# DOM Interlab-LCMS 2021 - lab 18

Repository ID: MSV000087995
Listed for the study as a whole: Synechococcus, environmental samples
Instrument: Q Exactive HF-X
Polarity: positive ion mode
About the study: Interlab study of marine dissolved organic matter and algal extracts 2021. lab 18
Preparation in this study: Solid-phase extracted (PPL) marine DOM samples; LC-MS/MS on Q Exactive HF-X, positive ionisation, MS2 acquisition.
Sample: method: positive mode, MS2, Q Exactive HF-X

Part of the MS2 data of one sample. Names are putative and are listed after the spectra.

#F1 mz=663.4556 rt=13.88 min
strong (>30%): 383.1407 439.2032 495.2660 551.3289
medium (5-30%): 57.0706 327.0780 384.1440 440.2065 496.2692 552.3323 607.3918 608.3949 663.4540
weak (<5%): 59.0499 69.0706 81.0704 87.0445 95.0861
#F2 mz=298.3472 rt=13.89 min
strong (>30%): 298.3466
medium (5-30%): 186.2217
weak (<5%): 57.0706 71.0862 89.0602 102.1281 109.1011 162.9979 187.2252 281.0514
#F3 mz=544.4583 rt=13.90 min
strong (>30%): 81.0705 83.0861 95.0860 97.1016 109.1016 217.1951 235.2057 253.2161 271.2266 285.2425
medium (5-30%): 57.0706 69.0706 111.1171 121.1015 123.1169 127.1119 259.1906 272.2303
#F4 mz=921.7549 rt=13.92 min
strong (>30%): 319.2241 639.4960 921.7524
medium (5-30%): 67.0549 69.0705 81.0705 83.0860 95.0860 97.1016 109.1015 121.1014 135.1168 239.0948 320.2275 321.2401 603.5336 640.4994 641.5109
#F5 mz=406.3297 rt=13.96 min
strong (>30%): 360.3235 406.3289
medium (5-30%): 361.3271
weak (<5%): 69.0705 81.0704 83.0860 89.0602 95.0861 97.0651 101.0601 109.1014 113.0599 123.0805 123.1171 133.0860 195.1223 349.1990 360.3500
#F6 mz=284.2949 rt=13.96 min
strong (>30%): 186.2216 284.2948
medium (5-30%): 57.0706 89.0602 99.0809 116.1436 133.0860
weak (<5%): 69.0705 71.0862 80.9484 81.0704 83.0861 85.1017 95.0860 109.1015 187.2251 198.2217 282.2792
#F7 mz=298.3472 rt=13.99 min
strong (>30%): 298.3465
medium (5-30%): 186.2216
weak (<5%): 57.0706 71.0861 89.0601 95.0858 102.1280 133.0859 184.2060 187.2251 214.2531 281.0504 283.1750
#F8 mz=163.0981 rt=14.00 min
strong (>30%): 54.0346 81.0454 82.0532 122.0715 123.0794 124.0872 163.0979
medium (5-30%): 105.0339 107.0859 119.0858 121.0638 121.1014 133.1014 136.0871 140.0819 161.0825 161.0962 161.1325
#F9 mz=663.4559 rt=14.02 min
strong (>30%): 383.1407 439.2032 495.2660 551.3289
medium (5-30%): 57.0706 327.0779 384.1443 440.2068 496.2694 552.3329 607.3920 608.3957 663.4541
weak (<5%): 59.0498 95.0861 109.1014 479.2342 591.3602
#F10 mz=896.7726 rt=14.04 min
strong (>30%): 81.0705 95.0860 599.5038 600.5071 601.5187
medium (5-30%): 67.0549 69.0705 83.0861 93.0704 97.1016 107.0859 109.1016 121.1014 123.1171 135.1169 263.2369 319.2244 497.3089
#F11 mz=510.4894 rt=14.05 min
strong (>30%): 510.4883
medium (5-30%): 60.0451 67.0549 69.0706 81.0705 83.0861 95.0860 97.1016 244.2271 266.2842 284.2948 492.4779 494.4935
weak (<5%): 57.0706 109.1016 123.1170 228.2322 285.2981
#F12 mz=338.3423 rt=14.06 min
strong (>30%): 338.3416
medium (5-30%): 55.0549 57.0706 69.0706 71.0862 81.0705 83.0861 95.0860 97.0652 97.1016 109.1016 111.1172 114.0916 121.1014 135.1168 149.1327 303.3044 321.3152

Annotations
F1 (663.4556): C42H63O4P, seen as [M+H]+. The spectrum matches Tris(2,4-di-tert-butylphenyl)phosphate, CC(C)(C)c1ccc(OP(=O)(Oc2ccc(C(C)(C)C)cc2C(C)(C)C)Oc2ccc(C(C)(C)C)cc2C(C)(C)C)c(C(C)(C)C)c1 (MSI level 2).
Peak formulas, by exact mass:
- 327.0780: C18H16O4P+
- 383.1407: C22H24O4P+
- 439.2032: C26H32O4P+
- 495.2660: C30H40O4P+ (C12H24 lost)
- 551.3289: C34H48O4P+ (C8H16 lost)
- 607.3918: C38H56O4P+ (C4H8 lost)
- 663.4540: precursor
F2 (298.3472): Ion formula C20H44N+; adduct and structure open. Class: Organonitrogen compounds.
Peak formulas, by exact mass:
- 57.0706: C4H9+
- 71.0862: C5H11+
- 102.1281: C6H16N+ (C14H28 lost)
- 186.2217: C12H28N+ (C8H16 lost)
- 298.3466: precursor
F3 (544.4583): C31H62NO6+; most likely C31H58O6 as [M+NH4]+. No structure assigned.
Peak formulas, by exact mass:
- 57.0706: C4H9+
- 69.0706: C5H9+
- 81.0705: C6H9+
- 83.0861: C6H11+
- 95.0860: C7H11+
- 97.1016: C7H13+
- 109.1016: C8H13+
- 111.1171: C8H15+
- 121.1015: C9H13+
- 123.1169: C9H15+
- 127.1119: C8H15O+
- 217.1951: C16H25+
- 235.2057: C16H27O+
- 253.2161: C16H29O2+
- 259.1906: C14H27O4+
- 271.2266: C16H31O3+
- 285.2425: C17H33O3+
F4 (921.7549): C57H102NaO7+; most likely C57H102O7 as [M+Na]+. No structure assigned. Class: Glycerolipids.
Peak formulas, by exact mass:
- 67.0549: C5H7+
- 69.0705: C5H9+
- 81.0705: C6H9+
- 83.0860: C6H11+
- 95.0860: C7H11+
- 97.1016: C7H13+
- 109.1015: C8H13+
- 121.1014: C9H13+
- 135.1168: C10H15+
- 319.2241: C18H32NaO3+
- 321.2401: C18H34NaO3+
- 641.5109: C39H70NaO5+
- 921.7524: precursor
F5 (406.3297): Ion formula C23H45NNaO3+; adduct and structure open. This ion alone may not settle the call.
Peak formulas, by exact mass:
- 69.0705: C5H9+
- 95.0861: C7H11+
- 97.0651: C6H9O+
- 109.1014: C8H13+
- 123.0805: C8H11O+
- 123.1171: C9H15+
- 360.3235: C22H43NNaO+ (CH2O2 lost)
- 406.3289: precursor
F6 (284.2949): Ion formula C18H38NO+; adduct and structure open. May be an in-source fragment.
Peak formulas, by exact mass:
- 57.0706: C4H9+
- 69.0705: C5H9+
- 71.0862: C5H11+
- 81.0704: C6H9+
- 83.0861: C6H11+
- 85.1017: C6H13+ (C12H25NO lost)
- 95.0860: C7H11+ (C11H27NO lost)
- 99.0809: C6H11O+ (C12H27N lost)
- 109.1015: C8H13+ (C10H25NO lost)
- 116.1436: C7H18N+ (C11H20O lost)
- 186.2216: C12H28N+ (C6H10O lost)
- 198.2217: C13H28N+ (C5H10O lost)
- 284.2948: precursor
F7 (298.3472): Ion formula C20H44N+; adduct and structure open. Class: Organonitrogen compounds.
Peak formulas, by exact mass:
- 57.0706: C4H9+
- 71.0861: C5H11+
- 102.1280: C6H16N+ (C14H28 lost)
- 186.2216: C12H28N+ (C8H16 lost)
- 298.3465: precursor
F8 (163.0981): Ion formula C8H11N4+; adduct and structure open.
Peak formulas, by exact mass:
- 54.0346: C3H4N+ (C5H7N3 lost)
- 81.0454: C4H5N2+ (C4H6N2 lost)
- 121.0638: C6H7N3+•
- 122.0715: C6H8N3+ (C2H3N lost)
- 123.0794: C6H9N3+•
- 124.0872: C6H10N3+ (C2HN lost)
- 136.0871: C7H10N3+ (HCN lost)
- 163.0979: precursor
F9 (663.4559): C42H63O4P, [M+H]+: Tris(2,4-di-tert-butylphenyl)phosphate or an isomer (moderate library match). CC(C)(C)c1ccc(OP(=O)(Oc2ccc(C(C)(C)C)cc2C(C)(C)C)Oc2ccc(C(C)(C)C)cc2C(C)(C)C)c(C(C)(C)C)c1. Class: Organic acids and derivatives / Organic phosphoric acids and derivatives.
Peak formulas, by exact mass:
- 327.0779: C18H16O4P+
- 383.1407: C22H24O4P+
- 439.2032: C26H32O4P+
- 495.2660: C30H40O4P+ (C12H24 lost)
- 551.3289: C34H48O4P+ (C8H16 lost)
- 607.3920: C38H56O4P+ (C4H8 lost)
- 663.4541: precursor
F10 (896.7726): Lipid: TG 54:6 (C57H98O6, [M+NH4]+).
Peak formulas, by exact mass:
- 67.0549: C5H7+
- 69.0705: C5H9+
- 81.0705: C6H9+
- 83.0861: C6H11+
- 93.0704: C7H9+
- 95.0860: C7H11+
- 97.1016: C7H13+
- 107.0859: C8H11+
- 109.1016: C8H13+
- 121.1014: C9H13+
- 123.1171: C9H15+
- 135.1169: C10H15+
- 263.2369: C18H31O+
- 599.5038: C39H67O4+
- 601.5187: C39H69O4+
F11 (510.4894): Ion formula C32H64NO3+; adduct and structure open. Class: Sphingolipids.
Peak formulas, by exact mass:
- 57.0706: C4H9+
- 60.0451: C2H6NO+
- 67.0549: C5H7+
- 69.0706: C5H9+
- 81.0705: C6H9+
- 83.0861: C6H11+
- 95.0860: C7H11+
- 97.1016: C7H13+
- 109.1016: C8H13+
- 123.1170: C9H15+
- 228.2322: C14H30NO+
- 244.2271: C14H30NO2+
- 266.2842: C18H36N+
- 284.2948: C18H38NO+
- 492.4779: C32H62NO2+ (H2O lost)
- 510.4883: precursor
F12 (338.3423): Lipid FA 22:1 amide (C22H43NO, [M+H]+), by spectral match. The chain is known only by its carbons and double bonds.
Peak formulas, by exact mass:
- 55.0549: C4H7+
- 57.0706: C4H9+
- 69.0706: C5H9+
- 71.0862: C5H11+
- 81.0705: C6H9+
- 83.0861: C6H11+
- 95.0860: C7H11+
- 97.0652: C6H9O+
- 97.1016: C7H13+
- 109.1016: C8H13+
- 111.1172: C8H15+
- 114.0916: C6H12NO+
- 121.1014: C9H13+
- 135.1168: C10H15+
- 149.1327: C11H17+ (C11H27NO lost)
- 303.3044: C22H39+ (H2O + NH3 lost)
- 321.3152: C22H41O+ (NH3 lost)
- 338.3416: precursor
